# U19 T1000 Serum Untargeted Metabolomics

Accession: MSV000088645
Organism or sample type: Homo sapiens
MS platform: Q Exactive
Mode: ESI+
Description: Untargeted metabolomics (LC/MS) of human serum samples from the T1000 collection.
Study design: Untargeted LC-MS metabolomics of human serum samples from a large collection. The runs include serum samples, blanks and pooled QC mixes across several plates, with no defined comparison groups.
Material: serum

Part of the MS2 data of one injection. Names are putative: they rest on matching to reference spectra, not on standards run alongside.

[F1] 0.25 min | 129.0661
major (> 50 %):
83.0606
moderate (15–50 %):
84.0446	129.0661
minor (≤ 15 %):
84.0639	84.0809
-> Ion formula C5H9N2O2+; adduct and structure open. Likely class: Carboxylic acids and derivatives.
Peak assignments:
83.0606 C4H7N2+ (loss of CH2O2)
84.0446 C4H6NO+ (loss of CH3NO)
129.0661 precursor
Candidates, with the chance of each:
30% Glutamine, NC(=O)CCC(N)C(=O)O as [M+H-H2O]+
17% 2-Amino-4-cyanobutanoic acid, N#CCCC(N)C(=O)O as [M+H]+
6% 5-amino-3,4-dihydro-2H-pyrrole-2-carboxylic acid, NC1=NC(C(=O)O)CC1 as [M+H]+
47% something else

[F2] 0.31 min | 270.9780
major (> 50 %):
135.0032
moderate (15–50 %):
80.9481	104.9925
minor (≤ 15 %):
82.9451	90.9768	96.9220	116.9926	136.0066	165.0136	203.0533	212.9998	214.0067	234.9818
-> No annotation.

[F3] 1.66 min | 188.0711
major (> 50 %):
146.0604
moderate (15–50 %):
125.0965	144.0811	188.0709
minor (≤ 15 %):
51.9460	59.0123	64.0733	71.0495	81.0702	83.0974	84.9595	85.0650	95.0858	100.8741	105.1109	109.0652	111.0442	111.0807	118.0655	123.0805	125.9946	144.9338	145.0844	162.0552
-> Ion formula C11H10NO2+; adduct and structure open.
Peak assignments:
59.0123 C2H3O2+ (loss of C9H7N)
111.0442 C6H7O2+ (loss of C5H3N)
118.0655 C8H8N+ (loss of C3H2O2)
144.0811 C10H10N+ (loss of CO2)
146.0604 C9H8NO+ (loss of C2H2O)
162.0552 C9H8NO2+ (loss of C2H2)
188.0709 precursor

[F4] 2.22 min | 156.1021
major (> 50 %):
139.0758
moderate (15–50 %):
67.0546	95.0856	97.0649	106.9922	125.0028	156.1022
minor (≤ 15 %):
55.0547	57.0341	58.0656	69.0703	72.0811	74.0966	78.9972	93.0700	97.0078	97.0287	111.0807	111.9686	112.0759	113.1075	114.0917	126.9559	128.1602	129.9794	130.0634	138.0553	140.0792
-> Ion formula C8H14NO2+; adduct and structure open.
Peak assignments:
58.0656 C3H8N+ (loss of C5H6O2)
67.0546 C5H7+ (loss of C3H7NO2)
69.0703 C5H9+ (loss of C3H5NO2)
72.0811 C4H10N+ (loss of C4H4O2)
74.0966 C4H12N+ (loss of C4H2O2)
93.0700 C7H9+ (loss of CH5NO2)
95.0856 C7H11+ (loss of CH3NO2)
97.0649 C6H9O+ (loss of C2H5NO)
111.0807 C7H11O+ (loss of CH3NO)
112.0759 C6H10NO+ (loss of C2H4O)
114.0917 C6H12NO+ (loss of C2H2O)
139.0758 C8H11O2+ (loss of NH3)
156.1022 precursor

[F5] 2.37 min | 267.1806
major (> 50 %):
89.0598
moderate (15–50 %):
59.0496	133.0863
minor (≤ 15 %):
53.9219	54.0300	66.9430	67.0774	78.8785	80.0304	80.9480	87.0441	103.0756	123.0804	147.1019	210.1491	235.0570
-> Ion C12H27O6+, likely [M+H]+ of C12H26O6; structure open.
Peak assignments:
59.0496 C3H7O+
87.0441 C4H7O2+ (loss of C8H20O4)
89.0598 C4H9O2+ (loss of C8H18O4)
103.0756 C5H11O2+ (loss of C7H16O4)
123.0804 C8H11O+ (loss of C4H16O5)
133.0863 C6H13O3+ (loss of C6H14O3)
147.1019 C7H15O3+ (loss of C5H12O3)
Candidates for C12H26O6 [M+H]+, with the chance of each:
8% CC(O)COCCOCCOCCOCC(C)O
5% CC(CO)OCCOCCOCCOC(C)CO
5% OCCCOCCOCCOCCOCCCO
4% CC(CO)OCC(C)OCCOCCOCCO (in silico)
3% CC(O)COC(C)COCCOCCOCCO (in silico)
75% something else

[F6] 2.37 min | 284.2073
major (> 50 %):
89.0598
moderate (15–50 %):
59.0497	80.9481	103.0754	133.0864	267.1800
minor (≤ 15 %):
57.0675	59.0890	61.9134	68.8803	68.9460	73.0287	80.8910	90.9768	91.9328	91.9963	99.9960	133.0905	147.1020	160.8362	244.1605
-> Ion C12H30NO6+, likely [M+NH4]+ of C12H26O6; structure open.
Peak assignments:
59.0497 C3H7O+
73.0287 C3H5O2+
89.0598 C4H9O2+ (loss of C8H21NO4)
103.0754 C5H11O2+ (loss of C7H19NO4)
133.0864 C6H13O3+ (loss of C6H17NO3)
147.1020 C7H15O3+ (loss of C5H15NO3)
267.1800 C12H27O6+ (loss of NH3)
Candidates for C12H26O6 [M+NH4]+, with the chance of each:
5% CC(CO)OCC(C)OCCOCCOCCO (in silico)
5% CC(O)COC(C)COCCOCCOCCO (in silico)
3% COCCOCCOCCOCCOC(C)CO
87% something else

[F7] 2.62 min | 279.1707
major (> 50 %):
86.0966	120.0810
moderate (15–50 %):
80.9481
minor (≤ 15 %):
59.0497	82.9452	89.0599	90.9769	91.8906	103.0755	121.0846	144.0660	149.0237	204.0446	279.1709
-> Ion C15H23N2O3+, likely [M+H]+ of C15H22N2O3; structure open. Likely class: Carboxylic acids and derivatives.
Peak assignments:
59.0497 C3H7O+
86.0966 C5H12N+ (loss of C10H11NO3)
120.0810 C8H10N+ (loss of C7H13NO3)
144.0660 C6H10NO3+ (loss of C9H13N)
279.1709 precursor

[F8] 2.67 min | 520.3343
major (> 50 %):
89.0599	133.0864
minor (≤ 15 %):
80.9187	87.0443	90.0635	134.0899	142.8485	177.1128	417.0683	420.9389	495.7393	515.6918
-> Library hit: undecaethylene glycol; C22H46O12; [M+NH4]+; OCCOCCOCCOCCOCCOCCOCCOCCOCCOCCOCCO.
Peak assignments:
87.0443 C4H7O2+
89.0599 C4H9O2+ (piece *CCOCCO)
133.0864 C6H13O3+ (piece *CCOCCOCCO)
177.1128 C8H17O4+ (piece *CCOCCOCCOCCO)

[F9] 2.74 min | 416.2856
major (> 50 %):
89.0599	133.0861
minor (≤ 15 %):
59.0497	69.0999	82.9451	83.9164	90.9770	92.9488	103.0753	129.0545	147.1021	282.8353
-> Ion C18H42NO9+, likely [M+NH4]+ of C18H38O9; structure open.
Peak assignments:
59.0497 C3H7O+
89.0599 C4H9O2+
103.0753 C5H11O2+
129.0545 C6H9O3+
133.0861 C6H13O3+
147.1021 C7H15O3+
Candidates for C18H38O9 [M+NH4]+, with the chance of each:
13% CC(O)COC(C)COCCOCCOCCOCCOCCOCCO (in silico)
5% COCCOCCOCCOCCOCCOCCOCCOCCCO
5% COCCOCCOCCOCCOCCOCCOCCOCCOC
3% CC(CO)OCC(C)OCCOCCOCCOCCOCCOCCO (in silico)
74% something else

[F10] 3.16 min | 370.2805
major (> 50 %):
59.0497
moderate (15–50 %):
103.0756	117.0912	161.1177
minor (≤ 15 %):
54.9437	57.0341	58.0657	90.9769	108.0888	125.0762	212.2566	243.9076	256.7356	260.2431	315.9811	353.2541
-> Ion C17H40NO7+, likely [M+NH4]+ of C17H36O7; structure open. Likely class: Organooxygen compounds.
Peak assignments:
57.0341 C3H5O+
59.0497 C3H7O+
103.0756 C5H11O2+
117.0912 C6H13O2+
161.1177 C8H17O3+
353.2541 C17H37O7+ (loss of NH3)
Candidates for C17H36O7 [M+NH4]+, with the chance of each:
10% CC(O)COC(C)COC(C)COC(C)COC(C)COCCO (in silico)
3% CC(CO)OCC(C)OCC(C)OCC(C)OCC(C)OCCO (in silico)
87% something else

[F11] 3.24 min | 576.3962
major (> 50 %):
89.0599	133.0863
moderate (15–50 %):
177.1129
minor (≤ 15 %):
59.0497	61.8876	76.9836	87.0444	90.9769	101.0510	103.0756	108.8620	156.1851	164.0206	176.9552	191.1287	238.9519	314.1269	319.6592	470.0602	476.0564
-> Ion C26H58NO12+, likely [M+NH4]+ of C26H54O12; structure open.
Peak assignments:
59.0497 C3H7O+
87.0444 C4H7O2+
89.0599 C4H9O2+
103.0756 C5H11O2+
133.0863 C6H13O3+
177.1129 C8H17O4+
191.1287 C9H19O4+
Candidates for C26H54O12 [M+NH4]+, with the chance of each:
21% COCCOCCOCCOCCOCCOCCOCCOCCOCCOCCOCCOC(C)C
9% CCCOCCOCCOCCOCCOCCOCCOCCOCCOCCOCCOCCOC
4% CCCOCCOCCOCCOCC(COCCOCCOCCOC)OCCOCCOCCOC
66% something else

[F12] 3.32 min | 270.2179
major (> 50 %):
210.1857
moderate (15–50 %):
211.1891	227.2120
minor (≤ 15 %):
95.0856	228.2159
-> Ion C14H28N3O2+, likely [M+H]+ of C14H27N3O2; structure open.
Peak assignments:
210.1857 C13H24NO+ (loss of CH4N2O)
227.2120 C13H27N2O+ (loss of HNCO)

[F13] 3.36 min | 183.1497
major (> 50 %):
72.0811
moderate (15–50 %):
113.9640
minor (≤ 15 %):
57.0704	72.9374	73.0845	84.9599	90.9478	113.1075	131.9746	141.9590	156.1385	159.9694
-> Ion C10H19N2O+, likely [M+H]+ of C10H18N2O; structure open.
Peak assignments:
57.0704 C4H9+ (loss of C6H10N2O)
72.0811 C4H10N+ (loss of C6H9NO)
113.1075 C6H13N2+ (loss of C4H6O)
156.1385 C9H18NO+ (loss of HCN)

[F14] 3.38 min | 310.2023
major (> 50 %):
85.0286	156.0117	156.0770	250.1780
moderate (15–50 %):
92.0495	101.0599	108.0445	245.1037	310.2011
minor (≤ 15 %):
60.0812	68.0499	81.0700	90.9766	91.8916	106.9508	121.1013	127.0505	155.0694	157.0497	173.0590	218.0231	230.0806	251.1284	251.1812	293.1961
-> Level 3: CAR 10:3 | C17H27NO4 | [M+H]+. Double-bond position and branching are not determined.
Peak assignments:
68.0499 C4H6N+
81.0700 C6H9+
85.0286 C4H5O2+
92.0495 C6H6N+
101.0599 C5H9O2+
108.0445 C6H6NO+
121.1013 C9H13+ (loss of C8H15NO4)
310.2011 precursor

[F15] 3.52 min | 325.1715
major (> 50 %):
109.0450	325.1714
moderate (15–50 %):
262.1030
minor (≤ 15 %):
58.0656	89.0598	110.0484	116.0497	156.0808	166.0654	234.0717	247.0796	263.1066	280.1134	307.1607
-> [M+H]+ of Citalopram (C20H21FN2O); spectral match. CN(C)CCCC1(c2ccc(F)cc2)OCc2cc(C#N)ccc21.
Peak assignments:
58.0656 C3H8N+ dimethyliminium
109.0450 C7H6F+ fluorobenzyl
116.0497 C8H6N+
156.0808 C11H10N+ (loss of C9H12FNO)
166.0654 C12H8N+ (loss of C8H14FNO)
262.1030 C18H13FN+ (loss of C2H9NO)
280.1134 C18H15FNO+ (loss of C2H7N)
307.1607 C20H20FN2+ (loss of H2O)
325.1714 precursor

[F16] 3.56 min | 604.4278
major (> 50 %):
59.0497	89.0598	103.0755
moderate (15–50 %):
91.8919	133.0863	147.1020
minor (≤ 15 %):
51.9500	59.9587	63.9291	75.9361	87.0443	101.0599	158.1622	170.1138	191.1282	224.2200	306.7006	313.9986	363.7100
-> Ion C28H62NO12+, likely [M+NH4]+ of C28H58O12; structure open.
Peak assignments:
59.0497 C3H7O+
87.0443 C4H7O2+
89.0598 C4H9O2+
101.0599 C5H9O2+
103.0755 C5H11O2+
133.0863 C6H13O3+
147.1020 C7H15O3+
191.1282 C9H19O4+

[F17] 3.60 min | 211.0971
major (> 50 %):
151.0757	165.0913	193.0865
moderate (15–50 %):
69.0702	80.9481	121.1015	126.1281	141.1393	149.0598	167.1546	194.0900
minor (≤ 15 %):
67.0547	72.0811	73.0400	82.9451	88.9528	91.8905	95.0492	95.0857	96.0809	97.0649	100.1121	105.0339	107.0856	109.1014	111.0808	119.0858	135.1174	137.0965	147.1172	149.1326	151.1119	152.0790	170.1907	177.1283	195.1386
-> Ion C11H15O4+, likely [M+H]+ of C11H14O4; structure open.
Peak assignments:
67.0547 C5H7+ (loss of C6H8O4)
69.0702 C5H9+ (loss of C6H6O4)
95.0492 C6H7O+ (loss of C5H8O3)
95.0857 C7H11+ (loss of C4H4O4)
97.0649 C6H9O+ (loss of C5H6O3)
105.0339 C7H5O+ (loss of C4H10O3)
107.0856 C8H11+ (loss of C3H4O4)
109.1014 C8H13+ (loss of C3H2O4)
111.0808 C7H11O+ (loss of C4H4O3)
119.0858 C9H11+ (loss of C2H4O4)
121.1015 C9H13+ (loss of C2H2O4)
137.0965 C9H13O+ (loss of C2H2O3)
149.0598 C9H9O2+ (loss of C2H6O2)
151.0757 C9H11O2+ (loss of C2H4O2)
165.0913 C10H13O2+ (loss of CH2O2)
193.0865 C11H13O3+ (loss of H2O)
Candidates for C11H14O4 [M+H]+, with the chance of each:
41% 3-(3,5-dimethoxyphenyl)propanoic acid, COc1cc(CCC(=O)O)cc(OC)c1
59% something else

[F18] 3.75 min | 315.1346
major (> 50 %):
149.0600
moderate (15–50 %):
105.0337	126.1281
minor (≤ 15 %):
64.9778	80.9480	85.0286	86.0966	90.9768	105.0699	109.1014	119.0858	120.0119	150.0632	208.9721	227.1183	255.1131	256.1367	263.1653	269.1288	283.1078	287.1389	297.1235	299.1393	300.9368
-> Ion C17H19N2O4+, likely [M+H]+ of C17H18N2O4; structure open.
Peak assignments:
85.0286 C4H5O2+
86.0966 C5H12N+
105.0337 C7H5O+
109.1014 C8H13+
149.0600 C9H9O2+ (loss of C8H10N2O2)
227.1183 C14H15N2O+ (loss of C3H4O3)
255.1131 C15H15N2O2+ (loss of C2H4O2)
269.1288 C16H17N2O2+ (loss of CH2O2)
283.1078 C16H15N2O3+ (loss of CH4O)
287.1389 C16H19N2O3+ (loss of CO)
297.1235 C17H17N2O3+ (loss of H2O)
